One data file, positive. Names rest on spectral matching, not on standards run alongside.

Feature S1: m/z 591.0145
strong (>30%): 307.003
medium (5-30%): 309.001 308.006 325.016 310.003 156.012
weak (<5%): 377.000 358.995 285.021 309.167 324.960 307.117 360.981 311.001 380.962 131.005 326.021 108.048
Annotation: Composition C20H18Cl2N8NaO4S2+; not identified further. Elutes at 192 s.

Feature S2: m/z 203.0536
strong (>30%): 186.049 185.042 [C12H9S+ (H2O lost)]
medium (5-30%): 203.057 187.053 109.010 [C6H5S+ (C6H6O lost)] 153.072 184.036 125.006 [C6H5OS+ (C6H6 lost)] 126.014 97.013 [C5H5S+ (C7H6O lost)] 141.068 77.042
weak (<5%): 188.051
Annotation: Formula C12H10OS, ion [M+H]+. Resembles Diphenylsulfoxide (c1cccc(S(=O)c2ccccc2)c1) but not peak for peak; possibly an isomer. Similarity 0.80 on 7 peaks. Elutes at 267 s.

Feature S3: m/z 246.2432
strong (>30%): 246.243 [C14H32NO2+ (precursor)]
medium (5-30%): 228.233 [C14H30NO+ (H2O lost)] 88.077 106.088 70.066 202.217 [C12H28NO+ (C2H4O lost)]
weak (<5%): 102.093 124.087 229.237 244.207 85.102 [C6H13+ (C8H19NO2 lost)] 184.206 [C12H26N+ (C2H6O2 lost)] 116.984 155.001
Annotation: Composition C14H32NO2+; not identified further. Elutes at 275 s.

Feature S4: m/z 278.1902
strong (>30%): 233.132 [C18H17+ (C2H7N lost)] 191.086 [C15H11+ (C5H13N lost)] 218.109 117.071 [C9H9+ (C11H15N lost)] 278.190 [C20H24N+ (precursor)] 205.101 [C16H13+ (piece *C=C1c2ccccc2CCc2ccccc21)] 105.071 [C8H9+ (C12H15N lost)] 155.086 [C12H11+ (C8H13N lost)] 91.055 [C7H7+ benzyl/tropylium] 179.085 [C14H11+ (C6H13N lost)] 204.093
medium (5-30%): 192.091 178.078 203.086 129.070 [C10H9+ (C10H15N lost)] 234.136 193.101 [C15H13+ (C5H11N lost)] 219.113 115.055 [C9H7+ (C11H17N lost)] 141.071 [C11H9+ (C9H15N lost)] 206.105 217.101 156.089 207.116 [C16H15+ (piece *C=C1c2ccccc2CCc2ccccc21)] 106.074 180.089 118.074
weak (<5%): 84.082 [C5H10N+ (C15H14 lost)] 231.117 190.079 103.055 [C8H7+ (C12H17N lost)] 92.059 216.093 153.070 [C12H9+ (C8H15N lost)] 194.104 142.077
Annotation: C20H23N, seen as [M+H]+. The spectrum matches Amitriptyline, CN(C)CCC=C1c2ccccc2CCc2ccccc21 (MSI level 2). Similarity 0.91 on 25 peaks. Elutes at 277 s.

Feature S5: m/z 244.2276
strong (>30%): 226.216 [C14H28NO+ (H2O lost)]
medium (5-30%): 244.226 [C14H30NO2+ (precursor)] 100.077 [C5H10NO+ (C9H20O lost)] 227.219 86.060 [C4H8NO+ (C10H22O lost)] 228.235 118.086 [C5H12NO2+ (C9H18 lost)] 180.176 [C12H22N+ (C2H8O2 lost)] 163.147 [C12H19+ (C2H11NO2 lost)] 111.082 [C7H11O+ (C7H19NO lost)] 131.000
weak (<5%): 167.069 107.087 102.970
Annotation: Ion C14H30NO2+, likely [M+H]+ of C14H29NO2; structure open. Elutes at 282 s.

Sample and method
MS platform: maXis
Run type: pooled QC
Data set: International Space Station Swab Testing - Maxis
MassIVE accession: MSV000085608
